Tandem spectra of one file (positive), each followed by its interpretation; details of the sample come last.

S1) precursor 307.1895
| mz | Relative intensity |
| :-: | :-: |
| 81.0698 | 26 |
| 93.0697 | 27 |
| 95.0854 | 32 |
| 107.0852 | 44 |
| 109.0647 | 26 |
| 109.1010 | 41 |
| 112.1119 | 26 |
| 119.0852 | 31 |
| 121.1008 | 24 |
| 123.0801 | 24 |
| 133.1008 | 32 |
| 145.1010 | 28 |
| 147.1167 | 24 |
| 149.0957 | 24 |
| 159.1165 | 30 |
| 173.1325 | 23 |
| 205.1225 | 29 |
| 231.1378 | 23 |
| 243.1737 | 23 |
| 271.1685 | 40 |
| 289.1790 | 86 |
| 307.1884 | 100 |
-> Ion formula C18H27O4+; adduct and structure open. RT 8.4 min.
Annotated peaks: 307.1884 C18H27O4+ (precursor); 289.1790 C18H25O3+ (loss of H2O); 271.1685 C18H23O2+ (loss of 2 H2O); 243.1737 C17H23O+ (loss of CH2O2 + H2O); 231.1378 C15H19O2+ (loss of C3H8O2); 205.1225 C13H17O2+ (loss of C5H10O2); 173.1325 C13H17+ (loss of C5H10O4); 159.1165 C12H15+ (loss of C6H12O4); 149.0957 C10H13O+ (loss of C8H14O3); 147.1167 C11H15+ (loss of C7H12O4); 145.1010 C11H13+ (loss of C7H14O4); 133.1008 C10H13+ (loss of C8H14O4); 123.0801 C8H11O+ (loss of C10H16O3); 121.1008 C9H13+ (loss of C9H14O4); 119.0852 C9H11+ (loss of C9H16O4); 109.1010 C8H13+ (loss of C10H14O4); 109.0647 C7H9O+ (loss of C11H18O3); 107.0852 C8H11+; 95.0854 C7H11+; 93.0697 C7H9+; 81.0698 C6H9+

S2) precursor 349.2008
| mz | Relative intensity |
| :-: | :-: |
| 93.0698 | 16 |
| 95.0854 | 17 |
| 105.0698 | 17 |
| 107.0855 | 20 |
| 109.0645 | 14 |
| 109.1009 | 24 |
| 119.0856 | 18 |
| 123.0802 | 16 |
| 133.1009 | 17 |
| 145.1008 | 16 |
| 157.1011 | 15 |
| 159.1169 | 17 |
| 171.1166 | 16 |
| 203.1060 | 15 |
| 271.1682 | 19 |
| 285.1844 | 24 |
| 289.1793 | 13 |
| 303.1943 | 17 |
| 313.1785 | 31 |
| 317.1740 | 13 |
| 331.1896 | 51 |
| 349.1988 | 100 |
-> Ion formula C20H29O5+; adduct and structure open. RT 8.5 min.
Annotated peaks: 349.1988 C20H29O5+ (precursor); 331.1896 C20H27O4+ (loss of H2O); 317.1740 C19H25O4+ (loss of CH4O); 313.1785 C20H25O3+ (loss of 2 H2O); 303.1943 C19H27O3+ (loss of CH2O2); 289.1793 C18H25O3+ (loss of C2H4O2); 285.1844 C19H25O2+ (loss of CH2O2 + H2O); 271.1682 C18H23O2+ (loss of C2H6O3); 203.1060 C13H15O2+ (loss of C7H14O3); 171.1166 C13H15+ (loss of C7H14O5); 159.1169 C12H15+ (loss of C8H14O5); 157.1011 C12H13+ (loss of C8H16O5); 145.1008 C11H13+; 133.1009 C10H13+; 123.0802 C8H11O+; 119.0856 C9H11+; 109.1009 C8H13+; 109.0645 C7H9O+; 107.0855 C8H11+; 105.0698 C8H9+; 95.0854 C7H11+; 93.0698 C7H9+

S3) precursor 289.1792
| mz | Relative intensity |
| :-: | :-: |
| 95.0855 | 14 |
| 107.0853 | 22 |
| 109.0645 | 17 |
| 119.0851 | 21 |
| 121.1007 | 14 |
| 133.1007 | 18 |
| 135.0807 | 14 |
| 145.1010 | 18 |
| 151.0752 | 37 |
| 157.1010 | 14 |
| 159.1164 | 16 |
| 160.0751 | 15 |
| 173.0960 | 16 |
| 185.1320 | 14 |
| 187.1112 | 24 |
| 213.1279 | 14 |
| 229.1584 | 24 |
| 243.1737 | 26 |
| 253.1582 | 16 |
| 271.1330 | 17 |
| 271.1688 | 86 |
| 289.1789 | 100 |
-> Ion formula C18H25O3+; adduct and structure open. RT 8.4 min.
Annotated peaks: 289.1789 C18H25O3+ (precursor); 271.1688 C18H23O2+ (loss of H2O); 253.1582 C18H21O+ (loss of 2 H2O); 243.1737 C17H23O+ (loss of CH2O2); 229.1584 C16H21O+ (loss of C2H4O2); 213.1279 C15H17O+ (loss of C3H8O2); 187.1112 C13H15O+ (loss of C5H10O2); 185.1320 C14H17+ (loss of C4H8O3); 173.0960 C12H13O+ (loss of C6H12O2); 159.1164 C12H15+ (loss of C6H10O3); 157.1010 C12H13+ (loss of C6H12O3); 151.0752 C9H11O2+ (loss of C9H14O); 145.1010 C11H13+ (loss of C7H12O3); 135.0807 C9H11O+ (loss of C9H14O2); 133.1007 C10H13+ (loss of C8H12O3); 121.1007 C9H13+ (loss of C9H12O3); 119.0851 C9H11+ (loss of C9H14O3); 109.0645 C7H9O+ (loss of C11H16O2); 107.0853 C8H11+ (loss of C10H14O3); 95.0855 C7H11+ (loss of C11H14O3)

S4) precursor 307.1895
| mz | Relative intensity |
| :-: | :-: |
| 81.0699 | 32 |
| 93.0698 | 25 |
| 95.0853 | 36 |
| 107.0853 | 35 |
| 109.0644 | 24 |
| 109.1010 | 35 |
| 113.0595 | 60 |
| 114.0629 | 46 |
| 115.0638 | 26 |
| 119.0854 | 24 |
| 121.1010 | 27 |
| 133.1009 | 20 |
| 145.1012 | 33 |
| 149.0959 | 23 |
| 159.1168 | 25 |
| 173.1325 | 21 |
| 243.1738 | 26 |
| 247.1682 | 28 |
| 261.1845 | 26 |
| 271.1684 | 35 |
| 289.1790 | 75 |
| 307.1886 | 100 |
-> Ion formula C18H27O4+; adduct and structure open. RT 8.5 min.
Annotated peaks: 307.1886 C18H27O4+ (precursor); 289.1790 C18H25O3+ (loss of H2O); 271.1684 C18H23O2+ (loss of 2 H2O); 261.1845 C17H25O2+ (loss of CH2O2); 247.1682 C16H23O2+ (loss of C2H4O2); 243.1738 C17H23O+ (loss of CH2O2 + H2O); 173.1325 C13H17+ (loss of C5H10O4); 159.1168 C12H15+ (loss of C6H12O4); 149.0959 C10H13O+ (loss of C8H14O3); 145.1012 C11H13+ (loss of C7H14O4); 133.1009 C10H13+ (loss of C8H14O4); 121.1010 C9H13+ (loss of C9H14O4); 119.0854 C9H11+ (loss of C9H16O4); 113.0595 C6H9O2+ (loss of C12H18O2); 109.1010 C8H13+ (loss of C10H14O4); 109.0644 C7H9O+ (loss of C11H18O3); 107.0853 C8H11+; 95.0853 C7H11+; 93.0698 C7H9+; 81.0699 C6H9+

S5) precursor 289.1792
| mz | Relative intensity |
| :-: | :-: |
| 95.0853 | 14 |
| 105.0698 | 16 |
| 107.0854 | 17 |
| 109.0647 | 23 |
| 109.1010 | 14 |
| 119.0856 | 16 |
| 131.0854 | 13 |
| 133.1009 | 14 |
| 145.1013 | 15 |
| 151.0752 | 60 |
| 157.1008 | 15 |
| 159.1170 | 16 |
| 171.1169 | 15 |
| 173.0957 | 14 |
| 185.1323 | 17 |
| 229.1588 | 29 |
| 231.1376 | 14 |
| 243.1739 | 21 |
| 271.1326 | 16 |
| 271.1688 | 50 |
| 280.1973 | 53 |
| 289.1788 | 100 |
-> Ion formula C18H25O3+; adduct and structure open. RT 8.7 min.
Annotated peaks: 289.1788 C18H25O3+ (precursor); 271.1688 C18H23O2+ (loss of H2O); 243.1739 C17H23O+ (loss of CH2O2); 231.1376 C15H19O2+ (loss of C3H6O); 229.1588 C16H21O+ (loss of C2H4O2); 185.1323 C14H17+ (loss of C4H8O3); 173.0957 C12H13O+ (loss of C6H12O2); 171.1169 C13H15+ (loss of C5H10O3); 159.1170 C12H15+ (loss of C6H10O3); 157.1008 C12H13+ (loss of C6H12O3); 151.0752 C9H11O2+ (loss of C9H14O); 145.1013 C11H13+ (loss of C7H12O3); 133.1009 C10H13+ (loss of C8H12O3); 131.0854 C10H11+ (loss of C8H14O3); 119.0856 C9H11+ (loss of C9H14O3); 109.1010 C8H13+ (loss of C10H12O3); 109.0647 C7H9O+ (loss of C11H16O2); 107.0854 C8H11+ (loss of C10H14O3); 105.0698 C8H9+ (loss of C10H16O3); 95.0853 C7H11+ (loss of C11H14O3)

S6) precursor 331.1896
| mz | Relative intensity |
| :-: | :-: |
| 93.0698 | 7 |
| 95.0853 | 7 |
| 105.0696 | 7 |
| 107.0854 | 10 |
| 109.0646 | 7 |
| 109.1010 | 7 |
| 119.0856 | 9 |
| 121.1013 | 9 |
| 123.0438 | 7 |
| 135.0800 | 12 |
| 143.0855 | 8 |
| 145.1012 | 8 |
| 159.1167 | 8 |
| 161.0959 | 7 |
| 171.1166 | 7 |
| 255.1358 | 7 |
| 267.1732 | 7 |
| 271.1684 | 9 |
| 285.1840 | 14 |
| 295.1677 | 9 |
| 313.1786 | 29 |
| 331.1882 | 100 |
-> Ion formula C20H27O4+; adduct and structure open. RT 8.8 min.
Annotated peaks: 331.1882 C20H27O4+ (precursor); 313.1786 C20H25O3+ (loss of H2O); 295.1677 C20H23O2+ (loss of 2 H2O); 285.1840 C19H25O2+ (loss of CH2O2); 271.1684 C18H23O2+ (loss of C2H4O2); 267.1732 C19H23O+ (loss of CH2O2 + H2O); 171.1166 C13H15+ (loss of C7H12O4); 161.0959 C11H13O+ (loss of C9H14O3); 159.1167 C12H15+ (loss of C8H12O4); 145.1012 C11H13+ (loss of C9H14O4); 143.0855 C11H11+ (loss of C9H16O4); 135.0800 C9H11O+ (loss of C11H16O3); 123.0438 C7H7O2+; 121.1013 C9H13+; 119.0856 C9H11+; 109.1010 C8H13+; 109.0646 C7H9O+; 107.0854 C8H11+; 105.0696 C8H9+; 95.0853 C7H11+; 93.0698 C7H9+

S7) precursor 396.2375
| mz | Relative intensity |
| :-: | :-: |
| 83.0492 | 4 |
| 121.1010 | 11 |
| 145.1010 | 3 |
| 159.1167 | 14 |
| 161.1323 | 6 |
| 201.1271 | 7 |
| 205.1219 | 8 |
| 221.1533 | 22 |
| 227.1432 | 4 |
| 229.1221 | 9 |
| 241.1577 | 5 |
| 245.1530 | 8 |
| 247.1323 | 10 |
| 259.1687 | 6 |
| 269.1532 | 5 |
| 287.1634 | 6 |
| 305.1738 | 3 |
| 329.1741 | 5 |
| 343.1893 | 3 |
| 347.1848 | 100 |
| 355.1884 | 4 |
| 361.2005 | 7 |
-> Ion C21H34NO6+, likely [M+NH4]+ of C21H30O6; structure open. RT 8.6 min.
Annotated peaks: 361.2005 C21H29O5+ (loss of H2O + NH3); 347.1848 C20H27O5+ (loss of CH7NO); 329.1741 C20H25O4+ (loss of CH9NO2); 287.1634 C18H23O3+ (loss of C3H11NO3); 269.1532 C18H21O2+ (loss of C3H13NO4); 259.1687 C17H23O2+ (loss of C4H11NO4); 247.1323 C15H19O3+ (loss of C6H15NO3); 245.1530 C16H21O2+ (loss of C5H13NO4); 221.1533 C14H21O2+ (loss of C7H13NO4); 205.1219 C13H17O2+ (loss of C8H17NO4); 201.1271 C14H17O+ (loss of C7H17NO5); 161.1323 C12H17+; 159.1167 C12H15+; 121.1010 C9H13+; 83.0492 C5H7O+

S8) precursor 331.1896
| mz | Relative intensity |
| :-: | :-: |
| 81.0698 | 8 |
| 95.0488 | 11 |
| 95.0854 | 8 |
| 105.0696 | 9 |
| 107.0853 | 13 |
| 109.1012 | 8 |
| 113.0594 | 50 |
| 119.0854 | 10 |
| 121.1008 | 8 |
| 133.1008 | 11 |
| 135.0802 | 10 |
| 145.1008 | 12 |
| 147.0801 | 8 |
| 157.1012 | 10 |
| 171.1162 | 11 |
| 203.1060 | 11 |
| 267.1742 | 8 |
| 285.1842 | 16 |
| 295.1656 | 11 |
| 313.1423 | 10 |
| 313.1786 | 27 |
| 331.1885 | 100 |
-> Ion formula C20H27O4+; adduct and structure open. RT 8.5 min.
Annotated peaks: 331.1885 C20H27O4+ (precursor); 313.1786 C20H25O3+ (loss of H2O); 285.1842 C19H25O2+ (loss of CH2O2); 267.1742 C19H23O+ (loss of CH2O2 + H2O); 203.1060 C13H15O2+ (loss of C7H12O2); 171.1162 C13H15+ (loss of C7H12O4); 157.1012 C12H13+ (loss of C8H14O4); 147.0801 C10H11O+ (loss of C10H16O3); 145.1008 C11H13+ (loss of C9H14O4); 135.0802 C9H11O+ (loss of C11H16O3); 133.1008 C10H13+ (loss of C10H14O4); 121.1008 C9H13+; 119.0854 C9H11+; 113.0594 C6H9O2+; 109.1012 C8H13+; 107.0853 C8H11+; 105.0696 C8H9+; 95.0854 C7H11+; 95.0488 C6H7O+; 81.0698 C6H9+
